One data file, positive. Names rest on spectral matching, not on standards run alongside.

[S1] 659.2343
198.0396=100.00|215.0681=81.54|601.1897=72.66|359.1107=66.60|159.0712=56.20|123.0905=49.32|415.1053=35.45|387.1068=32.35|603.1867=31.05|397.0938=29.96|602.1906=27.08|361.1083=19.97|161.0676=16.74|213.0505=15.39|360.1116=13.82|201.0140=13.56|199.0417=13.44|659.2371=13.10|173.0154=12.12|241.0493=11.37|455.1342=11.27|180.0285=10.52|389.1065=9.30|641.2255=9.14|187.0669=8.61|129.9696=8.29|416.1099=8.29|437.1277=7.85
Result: Main product ions: 641.2255 C33H28F3N8O3+, 601.1897 C30H24F3N8O3+, 387.1068 C19H14F3N4O2+, 213.0505 C14H7F2+, 161.0676 C4H9N4O3+. Formula only (level 4): C33H29F3N8O4, [M+H]+. Eluted at 2.0 min.

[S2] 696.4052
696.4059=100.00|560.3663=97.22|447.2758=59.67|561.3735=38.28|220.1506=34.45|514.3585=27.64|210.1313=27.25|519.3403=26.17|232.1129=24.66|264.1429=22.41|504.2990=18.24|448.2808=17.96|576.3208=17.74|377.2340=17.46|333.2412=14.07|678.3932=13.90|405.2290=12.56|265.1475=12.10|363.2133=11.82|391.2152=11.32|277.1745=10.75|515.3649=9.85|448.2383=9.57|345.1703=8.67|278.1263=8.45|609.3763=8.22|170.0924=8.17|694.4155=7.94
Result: Fragments: 678.3932 C37H50F2N7O3+, 519.3403 C30H45F2N2O3+, 345.1703 C21H21N4O+, 265.1475 C10H19F2N4O2+. C37H52F2N7O4+ fits the precursor and fragments; [M+H]+ of C37H51F2N7O4. Structure not assigned. Eluted at 2.7 min.

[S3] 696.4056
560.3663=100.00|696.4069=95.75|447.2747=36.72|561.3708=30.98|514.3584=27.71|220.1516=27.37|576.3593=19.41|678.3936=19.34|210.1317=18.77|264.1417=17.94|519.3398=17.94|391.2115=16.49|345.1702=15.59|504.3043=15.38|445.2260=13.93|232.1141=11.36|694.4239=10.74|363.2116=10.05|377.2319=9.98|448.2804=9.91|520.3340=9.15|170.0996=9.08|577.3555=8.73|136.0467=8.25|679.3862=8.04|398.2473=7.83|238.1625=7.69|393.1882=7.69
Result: Fragments: 678.3936 C37H50F2N7O3+, 447.2747 C27H35N4O2+, 345.1702 C21H21N4O+, 264.1417 C7H18N7O4+. Best formula C37H51F2N7O4 as [M+H]+; not identified further. Eluted at 2.7 min.

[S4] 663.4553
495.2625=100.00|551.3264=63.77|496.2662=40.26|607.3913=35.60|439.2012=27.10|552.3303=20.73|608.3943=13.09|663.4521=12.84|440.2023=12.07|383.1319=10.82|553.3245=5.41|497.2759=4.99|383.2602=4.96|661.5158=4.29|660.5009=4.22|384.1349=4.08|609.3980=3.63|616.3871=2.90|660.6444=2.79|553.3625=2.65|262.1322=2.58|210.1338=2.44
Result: Main product ions: 607.3913 C38H56O4P+, 551.3264 C34H48O4P+. C42H63O4P, seen as [M+H]+. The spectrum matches Tris(2,4-di-tert-butylphenyl)phosphate, CC(C)(C)c1ccc(OP(=O)(Oc2ccc(C(C)(C)C)cc2C(C)(C)C)Oc2ccc(C(C)(C)C)cc2C(C)(C)C)c(C(C)(C)C)c1 (MSI level 2). Compound class: Organic acids and derivatives > Organic phosphoric acids and derivatives. Eluted at 7.9 min.

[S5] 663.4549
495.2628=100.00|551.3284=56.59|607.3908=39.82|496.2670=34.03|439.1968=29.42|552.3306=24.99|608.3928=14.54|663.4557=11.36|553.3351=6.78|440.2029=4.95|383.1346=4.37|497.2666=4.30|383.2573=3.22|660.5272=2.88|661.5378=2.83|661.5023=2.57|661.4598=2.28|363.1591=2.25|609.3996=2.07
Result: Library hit: Tris(2,4-di-tert-butylphenyl)phosphate; C42H63O4P; [M+H]+; CC(C)(C)c1ccc(OP(=O)(Oc2ccc(C(C)(C)C)cc2C(C)(C)C)Oc2ccc(C(C)(C)C)cc2C(C)(C)C)c(C(C)(C)C)c1. Compound class: Organic phosphoric acids and derivatives. Eluted at 8.0 min.

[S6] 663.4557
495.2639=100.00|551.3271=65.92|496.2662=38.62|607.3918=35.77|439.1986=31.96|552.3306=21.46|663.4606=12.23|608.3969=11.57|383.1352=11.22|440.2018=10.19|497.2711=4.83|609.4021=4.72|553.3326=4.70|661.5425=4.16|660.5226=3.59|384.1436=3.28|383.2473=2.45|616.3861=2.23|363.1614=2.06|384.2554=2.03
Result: Neutral losses: C4H8 (butene) to 607.3918. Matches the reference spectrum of Tris(2,4-di-tert-butylphenyl)phosphate. Formula C42H63O4P, ion [M+H]+, structure CC(C)(C)c1ccc(OP(=O)(Oc2ccc(C(C)(C)C)cc2C(C)(C)C)Oc2ccc(C(C)(C)C)cc2C(C)(C)C)c(C(C)(C)C)c1. Compound class: Organic acids and derivatives > Organic phosphoric acids and derivatives. Eluted at 8.0 min.

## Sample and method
Organism or sample type: Moorena bouillonii
MS platform: impact HD
Sample: shrimp association: shrimp; extract: dichloromethane-methanol (2:1); material: cyanobacterial biomass; setting: Palmyra Atoll; latitude and longitude as deposited: 5.90 N, 162.12 W
Dataset: Moorena bouillonii extracts
Accession: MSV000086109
